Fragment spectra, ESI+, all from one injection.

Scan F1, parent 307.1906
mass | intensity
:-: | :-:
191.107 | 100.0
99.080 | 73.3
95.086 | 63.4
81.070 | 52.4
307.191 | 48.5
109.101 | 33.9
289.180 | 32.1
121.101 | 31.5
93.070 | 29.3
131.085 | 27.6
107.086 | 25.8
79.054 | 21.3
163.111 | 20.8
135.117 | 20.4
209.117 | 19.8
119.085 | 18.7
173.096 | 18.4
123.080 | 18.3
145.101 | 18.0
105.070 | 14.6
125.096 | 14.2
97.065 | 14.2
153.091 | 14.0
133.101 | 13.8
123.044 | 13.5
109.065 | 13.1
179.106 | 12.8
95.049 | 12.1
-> Ion formula C18H27O4+; adduct and structure open. Estimated probability 1.00. Elutes at 333 s.

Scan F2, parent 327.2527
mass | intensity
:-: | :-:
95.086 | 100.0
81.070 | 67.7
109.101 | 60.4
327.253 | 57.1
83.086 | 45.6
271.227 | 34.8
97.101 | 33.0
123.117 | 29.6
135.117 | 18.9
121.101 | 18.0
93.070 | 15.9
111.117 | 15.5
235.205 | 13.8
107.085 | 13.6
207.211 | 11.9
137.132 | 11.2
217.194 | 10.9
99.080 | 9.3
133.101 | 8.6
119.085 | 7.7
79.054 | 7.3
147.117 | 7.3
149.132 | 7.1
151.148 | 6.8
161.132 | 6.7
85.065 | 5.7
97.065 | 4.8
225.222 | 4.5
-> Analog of MG 18:2; mass difference -28.0313, -C2H4. Ion C19H35O4+, neutral C19H34O4. The scaffold is a hypothesis. Elutes at 325 s.

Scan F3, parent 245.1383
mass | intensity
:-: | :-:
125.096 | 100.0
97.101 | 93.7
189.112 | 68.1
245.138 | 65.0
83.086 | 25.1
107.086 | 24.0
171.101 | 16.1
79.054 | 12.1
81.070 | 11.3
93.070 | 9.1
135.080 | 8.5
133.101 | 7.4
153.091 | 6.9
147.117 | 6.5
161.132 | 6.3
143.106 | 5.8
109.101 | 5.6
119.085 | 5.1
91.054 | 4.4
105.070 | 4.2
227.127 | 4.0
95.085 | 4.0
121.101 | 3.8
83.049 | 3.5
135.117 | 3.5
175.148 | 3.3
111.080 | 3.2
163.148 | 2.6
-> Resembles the [M+H]+ spectrum of Diethyl 2-methyl-3-oxosuccinate (CCOC(=O)C(=O)C(C)C(=O)OCC, m/z 203.0914); the precursor differs by +C3H6. Formula C12H20O5, [M+H]+. The scaffold is a hypothesis. Elutes at 328 s.

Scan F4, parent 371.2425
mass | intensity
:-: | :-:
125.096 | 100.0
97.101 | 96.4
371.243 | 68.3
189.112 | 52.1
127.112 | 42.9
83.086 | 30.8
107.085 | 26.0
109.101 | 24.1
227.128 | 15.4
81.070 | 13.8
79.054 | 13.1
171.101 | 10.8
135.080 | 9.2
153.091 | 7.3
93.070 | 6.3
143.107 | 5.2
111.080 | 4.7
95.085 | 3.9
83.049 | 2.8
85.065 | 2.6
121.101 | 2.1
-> Tentative composition C20H35O6+. Estimated probability 0.88. Elutes at 330 s.

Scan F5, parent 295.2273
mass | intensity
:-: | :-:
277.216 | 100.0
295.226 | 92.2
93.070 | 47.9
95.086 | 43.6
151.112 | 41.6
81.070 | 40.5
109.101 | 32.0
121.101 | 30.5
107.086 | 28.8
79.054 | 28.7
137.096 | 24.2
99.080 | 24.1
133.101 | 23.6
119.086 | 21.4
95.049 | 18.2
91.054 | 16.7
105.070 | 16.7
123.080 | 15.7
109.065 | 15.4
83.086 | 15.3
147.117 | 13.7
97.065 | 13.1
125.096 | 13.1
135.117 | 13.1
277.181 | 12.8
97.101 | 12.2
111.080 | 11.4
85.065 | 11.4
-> Ion formula C18H31O3+; adduct and structure open. Estimated probability 1.00. Elutes at 333 s.

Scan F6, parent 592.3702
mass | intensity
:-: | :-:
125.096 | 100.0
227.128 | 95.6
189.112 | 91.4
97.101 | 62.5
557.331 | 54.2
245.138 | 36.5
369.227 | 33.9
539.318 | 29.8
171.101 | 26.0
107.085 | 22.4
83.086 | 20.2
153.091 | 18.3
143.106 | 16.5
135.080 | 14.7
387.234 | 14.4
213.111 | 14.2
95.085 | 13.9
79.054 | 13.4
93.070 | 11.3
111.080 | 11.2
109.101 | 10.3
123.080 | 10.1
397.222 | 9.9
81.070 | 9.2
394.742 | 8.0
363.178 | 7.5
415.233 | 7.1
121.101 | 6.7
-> Ion C29H54NO11+, likely [M+NH4]+ of C29H50O11; structure open. Estimated probability 0.97. Elutes at 322 s.

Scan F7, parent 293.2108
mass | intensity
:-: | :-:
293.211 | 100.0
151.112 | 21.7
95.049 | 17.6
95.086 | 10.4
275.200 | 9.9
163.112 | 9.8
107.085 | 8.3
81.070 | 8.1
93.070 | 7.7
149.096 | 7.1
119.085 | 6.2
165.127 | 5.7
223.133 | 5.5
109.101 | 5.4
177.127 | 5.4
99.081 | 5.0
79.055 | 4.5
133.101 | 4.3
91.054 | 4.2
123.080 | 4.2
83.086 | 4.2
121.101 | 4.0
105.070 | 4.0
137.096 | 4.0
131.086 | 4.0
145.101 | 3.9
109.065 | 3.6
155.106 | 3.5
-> Ion formula C18H29O3+; adduct and structure open. Estimated probability 1.00. Elutes at 325 s.

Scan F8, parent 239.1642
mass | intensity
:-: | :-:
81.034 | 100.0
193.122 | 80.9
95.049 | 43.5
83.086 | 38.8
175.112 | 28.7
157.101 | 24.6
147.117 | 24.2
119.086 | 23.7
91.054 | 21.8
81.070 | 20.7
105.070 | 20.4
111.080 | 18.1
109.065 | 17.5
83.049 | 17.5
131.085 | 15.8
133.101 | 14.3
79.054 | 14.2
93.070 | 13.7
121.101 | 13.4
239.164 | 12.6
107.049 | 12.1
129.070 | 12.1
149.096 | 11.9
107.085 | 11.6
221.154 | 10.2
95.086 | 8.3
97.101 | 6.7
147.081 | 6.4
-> Ion formula C14H23O3+; adduct and structure open. Estimated probability 1.00. Elutes at 328 s.

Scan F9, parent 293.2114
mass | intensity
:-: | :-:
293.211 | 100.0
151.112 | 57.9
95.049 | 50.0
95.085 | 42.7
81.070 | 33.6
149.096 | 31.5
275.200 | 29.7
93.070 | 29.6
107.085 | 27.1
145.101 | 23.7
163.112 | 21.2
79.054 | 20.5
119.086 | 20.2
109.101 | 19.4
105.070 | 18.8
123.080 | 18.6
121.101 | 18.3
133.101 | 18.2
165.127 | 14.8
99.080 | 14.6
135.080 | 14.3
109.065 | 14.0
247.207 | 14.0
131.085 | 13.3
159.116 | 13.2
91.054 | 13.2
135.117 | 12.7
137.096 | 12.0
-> Ion formula C18H29O3+; adduct and structure open. Estimated probability 1.00. Elutes at 334 s.

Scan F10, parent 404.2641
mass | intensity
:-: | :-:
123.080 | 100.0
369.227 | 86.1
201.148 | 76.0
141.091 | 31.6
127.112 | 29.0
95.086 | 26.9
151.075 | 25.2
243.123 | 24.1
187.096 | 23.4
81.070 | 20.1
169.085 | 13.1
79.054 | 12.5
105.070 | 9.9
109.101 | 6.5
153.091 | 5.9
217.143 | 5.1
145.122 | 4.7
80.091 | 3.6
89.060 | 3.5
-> Tentative composition C20H38NO7+. Estimated probability 0.81. Elutes at 324 s.

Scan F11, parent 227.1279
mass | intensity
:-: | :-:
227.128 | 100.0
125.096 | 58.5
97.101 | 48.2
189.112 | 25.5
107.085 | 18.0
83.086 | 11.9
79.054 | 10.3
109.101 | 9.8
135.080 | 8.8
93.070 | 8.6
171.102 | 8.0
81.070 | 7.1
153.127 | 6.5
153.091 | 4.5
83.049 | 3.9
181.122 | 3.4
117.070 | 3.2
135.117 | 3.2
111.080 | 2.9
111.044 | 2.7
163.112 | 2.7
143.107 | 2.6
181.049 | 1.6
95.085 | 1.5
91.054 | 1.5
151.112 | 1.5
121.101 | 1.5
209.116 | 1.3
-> Ion formula C12H19O4+; adduct and structure open. Possibly formed in the source. Estimated probability 1.00. Elutes at 331 s.

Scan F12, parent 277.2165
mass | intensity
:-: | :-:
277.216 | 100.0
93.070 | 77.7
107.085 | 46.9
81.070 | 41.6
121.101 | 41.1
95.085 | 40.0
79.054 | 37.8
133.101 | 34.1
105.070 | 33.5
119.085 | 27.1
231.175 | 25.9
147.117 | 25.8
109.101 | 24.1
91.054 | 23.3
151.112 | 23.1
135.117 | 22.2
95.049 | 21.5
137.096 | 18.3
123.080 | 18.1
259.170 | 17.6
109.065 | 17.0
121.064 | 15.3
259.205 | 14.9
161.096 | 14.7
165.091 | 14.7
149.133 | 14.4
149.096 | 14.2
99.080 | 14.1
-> Ion formula C18H29O2+; adduct and structure open. Possibly formed in the source. Estimated probability 1.00. Elutes at 332 s.

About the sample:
Species named by the depositors: Homo sapiens
Acquired on: Q Exactive
Extract: ethanol
Setting: house
Material: surface swab
Data set: Homechem LCMS data
Keywords: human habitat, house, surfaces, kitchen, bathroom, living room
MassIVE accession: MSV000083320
